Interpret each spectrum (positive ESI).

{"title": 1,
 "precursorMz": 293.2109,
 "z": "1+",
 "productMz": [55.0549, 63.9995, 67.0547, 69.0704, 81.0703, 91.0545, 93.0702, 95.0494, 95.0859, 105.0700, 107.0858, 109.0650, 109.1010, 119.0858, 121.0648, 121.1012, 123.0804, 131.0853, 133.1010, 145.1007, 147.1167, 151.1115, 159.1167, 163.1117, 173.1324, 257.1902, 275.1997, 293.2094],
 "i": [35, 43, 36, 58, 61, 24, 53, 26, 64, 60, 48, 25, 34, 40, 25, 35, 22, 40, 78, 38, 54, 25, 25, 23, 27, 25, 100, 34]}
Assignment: FA 18:2;O3, C18H32O5, [M+H-2H2O]+ (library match). Only the carbons, unsaturation and extra oxygens of the chain are known. Retention 305 s.
Peak assignments: m/z 293.2094 precursor; m/z 257.1902 C18H25O+ loss of 2 H2O; m/z 173.1324 C13H17+; m/z 163.1117 C11H15O+; m/z 159.1167 C12H15+; m/z 151.1115 C10H15O+; m/z 145.1007 C11H13+; m/z 131.0853 C10H11+; m/z 123.0804 C8H11O+; m/z 121.0648 C8H9O+; m/z 119.0858 C9H11+; m/z 109.1010 C8H13+; m/z 109.0650 C7H9O+; m/z 107.0858 C8H11+; m/z 105.0700 C8H9+; m/z 95.0859 C7H11+; m/z 95.0494 C6H7O+; m/z 93.0702 C7H9+; m/z 91.0545 C7H7+; m/z 81.0703 C6H9+; m/z 69.0704 C5H9+; m/z 67.0547 C5H7+; m/z 55.0549 C4H7+

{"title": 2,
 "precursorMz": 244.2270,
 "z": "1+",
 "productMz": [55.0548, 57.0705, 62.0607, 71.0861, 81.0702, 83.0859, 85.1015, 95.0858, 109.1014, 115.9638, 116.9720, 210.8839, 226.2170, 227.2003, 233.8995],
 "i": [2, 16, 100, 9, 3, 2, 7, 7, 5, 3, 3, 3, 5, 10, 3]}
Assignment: Putatively N-lauroylethanolamine (C14H29NO2, [M+H]+): OCCNC(=O)CCCCCCCCCCC Chain, branch and double-bond positions are not determined. Retention 307 s.
Peak assignments: m/z 227.2003 C14H27O2+ loss of NH3; m/z 226.2170 C14H28NO+ loss of H2O; m/z 109.1014 C8H13+; m/z 95.0858 C7H11+; m/z 81.0702 C6H9+; m/z 71.0861 C5H11+; m/z 62.0607 C2H8NO+; m/z 57.0705 C4H9+; m/z 55.0548 C4H7+

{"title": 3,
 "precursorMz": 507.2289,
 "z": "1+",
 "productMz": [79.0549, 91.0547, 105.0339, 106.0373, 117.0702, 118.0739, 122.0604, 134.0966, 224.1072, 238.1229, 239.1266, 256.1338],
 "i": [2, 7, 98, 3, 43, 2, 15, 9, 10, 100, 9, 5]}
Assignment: Level 2: Asperphenamate | C32H30N2O4 | [M+H]+ | O=C(NC(COC(=O)C(Cc1ccccc1)NC(=O)c1ccccc1)Cc1ccccc1)c1ccccc1. Retention 322 s.
Peak assignments: m/z 238.1229 C16H16NO+; m/z 224.1072 C15H14NO+; m/z 134.0966 C9H12N+; m/z 122.0604 C7H8NO+; m/z 117.0702 C9H9+; m/z 105.0339 C7H5O+ benzoyl

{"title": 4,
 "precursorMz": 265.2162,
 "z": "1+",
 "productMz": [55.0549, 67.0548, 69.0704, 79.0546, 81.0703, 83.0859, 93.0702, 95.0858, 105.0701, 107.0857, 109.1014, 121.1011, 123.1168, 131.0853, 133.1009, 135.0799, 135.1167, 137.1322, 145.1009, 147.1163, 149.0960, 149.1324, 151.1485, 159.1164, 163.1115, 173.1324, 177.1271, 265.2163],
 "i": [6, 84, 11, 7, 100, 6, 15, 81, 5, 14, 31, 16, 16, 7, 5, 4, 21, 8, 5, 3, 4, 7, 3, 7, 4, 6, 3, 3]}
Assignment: Lipid FA 17:2;O (C17H30O3, [M+H-H2O]+), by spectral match. Retention 325 s.
Peak assignments: m/z 265.2163 precursor; m/z 177.1271 C12H17O+ loss of C5H12O; m/z 163.1115 C11H15O+; m/z 149.1324 C11H17+; m/z 149.0960 C10H13O+; m/z 145.1009 C11H13+; m/z 137.1322 C10H17+; m/z 135.0799 C9H11O+; m/z 131.0853 C10H11+; m/z 123.1168 C9H15+; m/z 109.1014 C8H13+; m/z 107.0857 C8H11+; m/z 105.0701 C8H9+; m/z 95.0858 C7H11+; m/z 93.0702 C7H9+; m/z 83.0859 C6H11+; m/z 81.0703 C6H9+; m/z 79.0546 C6H7+; m/z 69.0704 C5H9+; m/z 67.0548 C5H7+; m/z 55.0549 C4H7+

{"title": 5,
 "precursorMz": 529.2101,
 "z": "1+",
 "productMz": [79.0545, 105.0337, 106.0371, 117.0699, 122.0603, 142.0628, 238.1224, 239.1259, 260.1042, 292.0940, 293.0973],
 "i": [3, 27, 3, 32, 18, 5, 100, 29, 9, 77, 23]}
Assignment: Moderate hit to Asperphenamate, N(C(=O)c1ccccc1)C(Cc1ccccc1)C(=O)OCC(Cc1ccccc1)NC(=O)c1ccccc1; C32H30N2O4 as [M+Na]+. The formula is firmer than the structure. Retention 326 s.
Peak assignments: m/z 292.0940 C16H15NNaO3+; m/z 260.1042 C16H15NNaO+; m/z 238.1224 C16H16NO+; m/z 122.0603 C7H8NO+; m/z 117.0699 C9H9+; m/z 105.0337 C7H5O+

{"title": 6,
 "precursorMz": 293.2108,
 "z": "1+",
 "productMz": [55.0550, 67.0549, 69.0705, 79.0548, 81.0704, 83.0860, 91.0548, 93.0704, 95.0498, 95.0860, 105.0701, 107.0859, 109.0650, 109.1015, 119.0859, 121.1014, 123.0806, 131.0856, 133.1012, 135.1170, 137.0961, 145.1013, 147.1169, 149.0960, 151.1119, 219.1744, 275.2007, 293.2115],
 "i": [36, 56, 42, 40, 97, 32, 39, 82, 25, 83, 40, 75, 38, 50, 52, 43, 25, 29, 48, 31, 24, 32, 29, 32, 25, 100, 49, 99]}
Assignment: Level 4: C18H29O3+. Retention 327 s.
Peak assignments: m/z 293.2115 precursor; m/z 275.2007 C18H27O2+ loss of H2O; m/z 219.1744 C15H23O+ loss of C3H6O2; m/z 151.1119 C10H15O+; m/z 149.0960 C10H13O+; m/z 145.1013 C11H13+; m/z 137.0961 C9H13O+; m/z 131.0856 C10H11+; m/z 123.0806 C8H11O+; m/z 119.0859 C9H11+; m/z 109.1015 C8H13+; m/z 109.0650 C7H9O+; m/z 107.0859 C8H11+; m/z 105.0701 C8H9+; m/z 95.0860 C7H11+; m/z 95.0498 C6H7O+; m/z 93.0704 C7H9+; m/z 91.0548 C7H7+; m/z 83.0860 C6H11+; m/z 81.0704 C6H9+; m/z 79.0548 C6H7+; m/z 69.0705 C5H9+; m/z 67.0549 C5H7+; m/z 55.0550 C4H7+

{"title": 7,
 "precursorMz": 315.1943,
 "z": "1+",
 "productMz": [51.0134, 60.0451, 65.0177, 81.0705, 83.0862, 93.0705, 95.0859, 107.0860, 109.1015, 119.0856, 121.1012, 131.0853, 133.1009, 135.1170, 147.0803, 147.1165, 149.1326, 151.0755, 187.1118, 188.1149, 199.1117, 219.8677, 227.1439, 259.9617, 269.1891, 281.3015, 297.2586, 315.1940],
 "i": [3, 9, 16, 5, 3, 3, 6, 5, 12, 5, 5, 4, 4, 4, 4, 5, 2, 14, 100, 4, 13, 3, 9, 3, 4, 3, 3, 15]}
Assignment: Tentative: 1,4a-dimethyl-9-oxo-7-propan-2-yl-3,4,10,10a-tetrahydro-2H-phenanthrene-1-carboxylic acid (C20H26O3, [M+H]+), c1cc2c(cc1C(C)C)C(=O)CC1C(C)(C(=O)O)CCCC21C, or a close isomer. Retention 327 s.
Peak assignments: m/z 315.1940 precursor; m/z 227.1439 C16H19O+ loss of C4H8O2; m/z 199.1117 C14H15O+; m/z 187.1118 C13H15O+; m/z 147.0803 C10H11O+; m/z 131.0853 C10H11+

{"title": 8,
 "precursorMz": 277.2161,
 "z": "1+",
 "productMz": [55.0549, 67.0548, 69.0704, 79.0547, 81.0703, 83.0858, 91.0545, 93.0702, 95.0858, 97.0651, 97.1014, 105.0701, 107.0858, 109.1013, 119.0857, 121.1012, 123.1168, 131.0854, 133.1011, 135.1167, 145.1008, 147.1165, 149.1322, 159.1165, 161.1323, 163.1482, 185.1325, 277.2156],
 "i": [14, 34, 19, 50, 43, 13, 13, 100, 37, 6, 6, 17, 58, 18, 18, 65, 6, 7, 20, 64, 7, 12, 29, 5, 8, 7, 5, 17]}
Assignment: FA 18:3;O, C18H30O3, [M+H-H2O]+ (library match). Only the carbons, unsaturation and extra oxygens of the chain are known. Retention 329 s.
Peak assignments: m/z 277.2156 precursor; m/z 163.1482 C12H19+; m/z 161.1323 C12H17+; m/z 159.1165 C12H15+; m/z 149.1322 C11H17+; m/z 145.1008 C11H13+; m/z 131.0854 C10H11+; m/z 123.1168 C9H15+; m/z 119.0857 C9H11+; m/z 109.1013 C8H13+; m/z 107.0858 C8H11+; m/z 105.0701 C8H9+; m/z 97.1014 C7H13+; m/z 97.0651 C6H9O+; m/z 95.0858 C7H11+; m/z 93.0702 C7H9+; m/z 91.0545 C7H7+; m/z 83.0858 C6H11+; m/z 81.0703 C6H9+; m/z 79.0547 C6H7+; m/z 69.0704 C5H9+; m/z 67.0548 C5H7+; m/z 55.0549 C4H7+

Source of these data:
Organism or sample type: Euphorbiaceae
Instrument: Q-Exactive Plus
Preparation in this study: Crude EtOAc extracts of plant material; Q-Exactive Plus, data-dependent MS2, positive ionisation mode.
Run details: extract: ethyl acetate; setting: New Caledonia; material: plant crude extract; method: Q-Exactive Plus, ddMS2, positive mode
Project: New Caledonian Euphorbiaceae part1
Keywords: euphorbiaceae, new-caledonia
